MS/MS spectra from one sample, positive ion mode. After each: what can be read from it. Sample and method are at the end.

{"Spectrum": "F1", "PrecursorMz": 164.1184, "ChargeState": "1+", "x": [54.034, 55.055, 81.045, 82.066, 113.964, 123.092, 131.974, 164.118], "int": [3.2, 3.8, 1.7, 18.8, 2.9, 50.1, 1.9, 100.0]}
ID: Peaks explained: 123.092 C7H11N2+, 82.066 C5H8N+, 55.055 C4H7+, 54.034 C3H4N+. Ion formula C9H14N3+; adduct and structure open. Retention time: 863 s.

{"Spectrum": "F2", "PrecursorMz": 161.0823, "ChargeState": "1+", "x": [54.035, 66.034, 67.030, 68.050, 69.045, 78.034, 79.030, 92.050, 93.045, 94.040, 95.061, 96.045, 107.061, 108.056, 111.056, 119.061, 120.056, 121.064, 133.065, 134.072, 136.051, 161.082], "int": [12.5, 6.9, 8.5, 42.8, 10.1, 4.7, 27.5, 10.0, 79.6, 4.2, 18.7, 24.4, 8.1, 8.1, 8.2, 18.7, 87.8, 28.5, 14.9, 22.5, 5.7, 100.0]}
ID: Peaks explained: 120.056 C6H6N3+, 93.045 C5H5N2+, 79.030 C4H3N2+, 68.050 C4H6N+. Ion formula C8H9N4+; adduct and structure open. Retention time: 865 s.

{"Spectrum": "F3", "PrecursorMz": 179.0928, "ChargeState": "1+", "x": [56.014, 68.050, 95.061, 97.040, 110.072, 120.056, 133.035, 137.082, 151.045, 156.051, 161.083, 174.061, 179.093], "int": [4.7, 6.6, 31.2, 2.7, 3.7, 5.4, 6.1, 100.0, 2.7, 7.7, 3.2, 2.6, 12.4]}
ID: Main product ions: 137.082 C6H9N4+, 95.061 C5H7N2+. Ion formula C8H11N4O+; adduct and structure open. Retention time: 865 s.

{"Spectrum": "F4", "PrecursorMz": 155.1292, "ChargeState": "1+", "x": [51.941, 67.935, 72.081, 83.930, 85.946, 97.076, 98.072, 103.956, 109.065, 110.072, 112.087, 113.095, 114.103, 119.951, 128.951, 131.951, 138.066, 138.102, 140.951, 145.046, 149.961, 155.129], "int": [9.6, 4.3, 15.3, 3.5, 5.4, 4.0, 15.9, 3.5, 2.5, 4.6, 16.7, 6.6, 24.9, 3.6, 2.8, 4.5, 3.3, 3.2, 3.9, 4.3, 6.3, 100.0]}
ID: Assigned ions: 114.103 C5H12N3+, 112.087 C5H10N3+, 110.072 C5H8N3+, 98.072 C4H8N3+, 97.076 C5H9N2+, 72.081 C4H10N+. Ion formula C7H15N4+; adduct and structure open. Retention time: 866 s.

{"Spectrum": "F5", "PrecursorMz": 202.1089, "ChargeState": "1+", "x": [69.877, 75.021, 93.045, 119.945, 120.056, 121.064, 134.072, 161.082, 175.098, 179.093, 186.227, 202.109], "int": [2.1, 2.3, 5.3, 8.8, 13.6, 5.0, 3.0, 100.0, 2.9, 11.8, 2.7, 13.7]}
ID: Fragments: 161.082 C8H9N4+, 120.056 C6H6N3+. Ion formula C10H12N5+; adduct and structure open. Retention time: 867 s.

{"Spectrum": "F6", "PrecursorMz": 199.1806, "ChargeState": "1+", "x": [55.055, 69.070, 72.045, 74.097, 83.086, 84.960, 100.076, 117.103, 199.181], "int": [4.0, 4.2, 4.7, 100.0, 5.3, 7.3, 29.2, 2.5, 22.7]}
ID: Fragment formulas: 100.076 C5H10NO+, 83.086 C6H11+, 74.097 C4H12N+, 72.045 C3H6NO+. Ion C11H23N2O+, likely [M+H]+ of C11H22N2O; structure open. Class: Organic carbonic acids and derivatives. Retention time: 867 s.
Structure candidates for C11H22N2O [M+H]+, most likely first: 3-cyclohexyl-1,1-diethylurea, CCN(CC)C(=O)NC1CCCCC1 0.20 | something else 0.80

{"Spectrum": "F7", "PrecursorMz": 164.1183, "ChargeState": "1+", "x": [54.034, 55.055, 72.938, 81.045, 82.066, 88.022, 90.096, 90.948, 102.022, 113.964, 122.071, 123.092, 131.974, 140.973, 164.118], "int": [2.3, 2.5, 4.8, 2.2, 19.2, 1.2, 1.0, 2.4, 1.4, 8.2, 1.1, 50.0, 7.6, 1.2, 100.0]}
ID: Fragment formulas: 123.092 C7H11N2+, 82.066 C5H8N+. Ion formula C9H14N3+; adduct and structure open. Retention time: 868 s.

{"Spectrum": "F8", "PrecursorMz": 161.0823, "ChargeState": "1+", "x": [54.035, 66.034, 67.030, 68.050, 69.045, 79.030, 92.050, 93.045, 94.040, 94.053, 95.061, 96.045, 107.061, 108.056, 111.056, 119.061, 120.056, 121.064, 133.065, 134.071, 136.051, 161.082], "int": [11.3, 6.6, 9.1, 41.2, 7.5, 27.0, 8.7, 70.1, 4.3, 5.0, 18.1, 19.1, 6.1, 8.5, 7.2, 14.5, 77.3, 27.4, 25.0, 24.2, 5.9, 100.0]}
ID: Ion formula C8H9N4+; adduct and structure open. Retention time: 870 s.

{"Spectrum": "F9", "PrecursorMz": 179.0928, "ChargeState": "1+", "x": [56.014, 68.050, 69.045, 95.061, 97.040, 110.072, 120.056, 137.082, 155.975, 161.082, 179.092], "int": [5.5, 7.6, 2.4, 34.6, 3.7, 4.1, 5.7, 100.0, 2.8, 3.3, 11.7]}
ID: Fragments: 137.082 C6H9N4+, 120.056 C6H6N3+, 110.072 C5H8N3+, 95.061 C5H7N2+, 68.050 C4H6N+, 56.014 C2H2NO+. Ion formula C8H11N4O+; adduct and structure open. Retention time: 871 s.

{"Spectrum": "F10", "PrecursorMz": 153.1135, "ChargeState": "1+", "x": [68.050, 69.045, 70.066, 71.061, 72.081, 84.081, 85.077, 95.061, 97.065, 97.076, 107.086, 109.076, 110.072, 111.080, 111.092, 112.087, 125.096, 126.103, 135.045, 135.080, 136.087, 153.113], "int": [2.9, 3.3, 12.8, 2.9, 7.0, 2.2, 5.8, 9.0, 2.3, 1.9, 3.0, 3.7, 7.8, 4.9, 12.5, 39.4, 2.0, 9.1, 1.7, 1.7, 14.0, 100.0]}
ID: Assigned ions: 136.087 C7H10N3+, 112.087 C5H10N3+. Ion formula C7H13N4+; adduct and structure open. Retention time: 872 s.

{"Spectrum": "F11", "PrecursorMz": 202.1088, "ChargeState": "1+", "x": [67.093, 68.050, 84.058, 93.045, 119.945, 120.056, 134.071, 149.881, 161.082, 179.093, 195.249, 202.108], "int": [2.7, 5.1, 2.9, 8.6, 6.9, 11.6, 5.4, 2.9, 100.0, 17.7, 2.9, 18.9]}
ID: Fragment formulas: 161.082 C8H9N4+, 120.056 C6H6N3+. Ion formula C10H12N5+; adduct and structure open. Retention time: 872 s.

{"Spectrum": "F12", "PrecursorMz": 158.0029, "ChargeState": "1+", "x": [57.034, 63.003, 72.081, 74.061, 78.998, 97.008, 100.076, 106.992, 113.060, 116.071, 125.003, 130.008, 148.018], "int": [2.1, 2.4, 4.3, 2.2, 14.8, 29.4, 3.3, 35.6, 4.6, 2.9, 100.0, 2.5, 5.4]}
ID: No annotation. Retention time: 873 s.

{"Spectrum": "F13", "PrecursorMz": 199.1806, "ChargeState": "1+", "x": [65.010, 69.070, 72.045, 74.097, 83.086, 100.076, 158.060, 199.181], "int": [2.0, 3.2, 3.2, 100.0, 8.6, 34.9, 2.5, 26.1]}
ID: Fragment formulas: 100.076 C5H10NO+, 83.086 C6H11+, 74.097 C4H12N+. Ion C11H23N2O+, likely [M+H]+ of C11H22N2O; structure open. Class: Organic carbonic acids and derivatives. Retention time: 873 s.
Structure candidates for C11H22N2O [M+H]+, most likely first: 3-cyclohexyl-1,1-diethylurea, CCN(CC)C(=O)NC1CCCCC1 0.20 | something else 0.80

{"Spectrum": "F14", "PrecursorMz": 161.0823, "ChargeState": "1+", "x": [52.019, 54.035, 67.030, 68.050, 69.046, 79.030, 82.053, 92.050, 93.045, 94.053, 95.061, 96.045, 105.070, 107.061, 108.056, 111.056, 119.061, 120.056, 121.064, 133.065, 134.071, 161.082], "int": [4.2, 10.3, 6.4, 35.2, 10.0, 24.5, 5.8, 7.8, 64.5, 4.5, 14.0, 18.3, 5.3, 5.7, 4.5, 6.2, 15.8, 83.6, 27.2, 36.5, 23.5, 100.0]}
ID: Main product ions: 120.056 C6H6N3+, 93.045 C5H5N2+, 68.050 C4H6N+. Ion formula C8H9N4+; adduct and structure open. Retention time: 875 s.

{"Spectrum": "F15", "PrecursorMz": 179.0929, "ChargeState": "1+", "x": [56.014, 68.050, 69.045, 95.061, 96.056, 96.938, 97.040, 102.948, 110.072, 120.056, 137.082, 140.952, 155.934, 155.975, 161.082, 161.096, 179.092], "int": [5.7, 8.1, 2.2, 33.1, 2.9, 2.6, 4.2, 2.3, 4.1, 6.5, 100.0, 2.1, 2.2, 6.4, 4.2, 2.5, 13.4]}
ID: Main product ions: 137.082 C6H9N4+, 95.061 C5H7N2+. Ion formula C8H11N4O+; adduct and structure open. Retention time: 876 s.

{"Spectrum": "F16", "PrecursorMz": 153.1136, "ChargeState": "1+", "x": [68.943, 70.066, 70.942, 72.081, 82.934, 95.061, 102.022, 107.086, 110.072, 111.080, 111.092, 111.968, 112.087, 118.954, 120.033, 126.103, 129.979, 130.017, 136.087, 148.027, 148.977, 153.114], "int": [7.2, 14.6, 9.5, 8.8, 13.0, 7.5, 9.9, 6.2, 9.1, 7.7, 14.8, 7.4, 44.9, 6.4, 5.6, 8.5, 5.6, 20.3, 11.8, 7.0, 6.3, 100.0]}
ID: Fragment formulas: 112.087 C5H10N3+, 111.092 C6H11N2+, 70.066 C4H8N+. Ion formula C7H13N4+; adduct and structure open. Retention time: 877 s.

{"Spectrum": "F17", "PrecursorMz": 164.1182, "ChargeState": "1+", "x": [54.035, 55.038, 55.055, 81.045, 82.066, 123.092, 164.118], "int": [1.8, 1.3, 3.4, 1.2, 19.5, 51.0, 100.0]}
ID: Fragment formulas: 123.092 C7H11N2+, 82.066 C5H8N+, 55.055 C4H7+. Ion formula C9H14N3+; adduct and structure open. Retention time: 879 s.

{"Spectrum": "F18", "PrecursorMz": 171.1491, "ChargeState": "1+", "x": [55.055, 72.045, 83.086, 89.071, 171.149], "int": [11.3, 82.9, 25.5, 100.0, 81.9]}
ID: Assigned ions: 89.071 C3H9N2O+, 83.086 C6H11+, 72.045 C3H6NO+, 55.055 C4H7+. Ion C9H19N2O+, likely [M+H]+ of C9H18N2O; structure open. Retention time: 879 s.
Structure candidates for C9H18N2O [M+H]+, most likely first: 3-Cyclohexyl-1,1-dimethylurea, CN(C)C(=O)NC1CCCCC1 0.14 | something else 0.86

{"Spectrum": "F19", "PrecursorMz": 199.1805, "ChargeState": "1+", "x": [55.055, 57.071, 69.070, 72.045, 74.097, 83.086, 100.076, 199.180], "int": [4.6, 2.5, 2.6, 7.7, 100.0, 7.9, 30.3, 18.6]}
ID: Peaks explained: 100.076 C5H10NO+, 83.086 C6H11+, 74.097 C4H12N+, 72.045 C3H6NO+, 55.055 C4H7+. Ion C11H23N2O+, likely [M+H]+ of C11H22N2O; structure open. Retention time: 880 s.
Structure candidates for C11H22N2O [M+H]+, most likely first: 3-cyclohexyl-1,1-diethylurea, CCN(CC)C(=O)NC1CCCCC1 0.20 | something else 0.80

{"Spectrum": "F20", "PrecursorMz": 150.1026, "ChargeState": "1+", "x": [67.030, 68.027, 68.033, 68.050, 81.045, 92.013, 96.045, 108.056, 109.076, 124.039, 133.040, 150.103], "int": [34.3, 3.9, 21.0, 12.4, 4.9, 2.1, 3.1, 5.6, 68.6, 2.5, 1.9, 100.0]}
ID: Assigned ions: 109.076 C6H9N2+, 108.056 C5H6N3+, 68.050 C4H6N+, 67.030 C3H3N2+. Ion formula C8H12N3+; adduct and structure open. Retention time: 880 s.

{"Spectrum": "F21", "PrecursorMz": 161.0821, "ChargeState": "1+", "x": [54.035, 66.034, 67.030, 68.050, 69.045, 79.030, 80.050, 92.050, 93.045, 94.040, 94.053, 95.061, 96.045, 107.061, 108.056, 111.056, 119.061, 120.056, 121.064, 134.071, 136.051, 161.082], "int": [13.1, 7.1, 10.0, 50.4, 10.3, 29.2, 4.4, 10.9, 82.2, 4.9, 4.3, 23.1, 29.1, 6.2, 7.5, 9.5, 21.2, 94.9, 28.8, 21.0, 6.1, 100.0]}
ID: Fragments: 120.056 C6H6N3+, 119.061 C7H7N2+, 95.061 C5H7N2+, 93.045 C5H5N2+, 79.030 C4H3N2+, 68.050 C4H6N+. Ion formula C8H9N4+; adduct and structure open. Retention time: 881 s.

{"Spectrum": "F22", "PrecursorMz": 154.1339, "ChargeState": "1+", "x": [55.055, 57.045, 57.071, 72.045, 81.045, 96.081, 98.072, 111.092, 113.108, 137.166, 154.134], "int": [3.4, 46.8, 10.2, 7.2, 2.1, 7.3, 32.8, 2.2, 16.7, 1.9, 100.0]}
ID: Peaks explained: 98.072 C4H8N3+, 57.045 C2H5N2+. Ion formula C8H16N3+; adduct and structure open. Retention time: 882 s.

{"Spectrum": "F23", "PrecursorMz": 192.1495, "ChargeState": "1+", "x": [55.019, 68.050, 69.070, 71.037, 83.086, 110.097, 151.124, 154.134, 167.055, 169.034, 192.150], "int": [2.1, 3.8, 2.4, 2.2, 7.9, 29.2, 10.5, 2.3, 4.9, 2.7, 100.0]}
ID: Assigned ions: 151.124 C9H15N2+, 110.097 C7H12N+, 83.086 C6H11+. Best ion formula, uncertain: C11H18N3+. Retention time: 883 s.
Structure candidates for C11H17N3 [M+H]+, most likely first: 2-cyclohexyl-4,6-dimethyl-1,3,5-triazine, Cc1nc(C)nc(C2CCCCC2)n1 0.14 | something else 0.86

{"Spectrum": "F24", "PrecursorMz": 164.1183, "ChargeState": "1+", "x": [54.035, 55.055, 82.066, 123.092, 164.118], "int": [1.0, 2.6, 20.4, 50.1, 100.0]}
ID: Fragments: 123.092 C7H11N2+, 82.066 C5H8N+, 55.055 C4H7+. Ion formula C9H14N3+; adduct and structure open. Retention time: 884 s.

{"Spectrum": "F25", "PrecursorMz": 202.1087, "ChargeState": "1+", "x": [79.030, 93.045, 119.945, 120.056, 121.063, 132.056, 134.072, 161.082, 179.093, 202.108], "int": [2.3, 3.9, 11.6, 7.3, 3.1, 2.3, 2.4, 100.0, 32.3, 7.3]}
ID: Assigned ions: 161.082 C8H9N4+, 120.056 C6H6N3+. Ion formula C10H12N5+; adduct and structure open. Retention time: 885 s.

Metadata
Source given for the study: environmental samples
Acquired on: Q Exactive HF
Study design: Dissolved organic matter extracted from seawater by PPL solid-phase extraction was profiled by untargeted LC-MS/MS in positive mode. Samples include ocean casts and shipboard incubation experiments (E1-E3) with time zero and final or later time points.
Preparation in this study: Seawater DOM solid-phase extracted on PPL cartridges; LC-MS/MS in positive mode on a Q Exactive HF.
Material: seawater dissolved organic matter
Extract: PPL solid-phase extraction
Method: LC-MS/MS positive mode, Q Exactive HF
Setting: incubation experiment E3
Data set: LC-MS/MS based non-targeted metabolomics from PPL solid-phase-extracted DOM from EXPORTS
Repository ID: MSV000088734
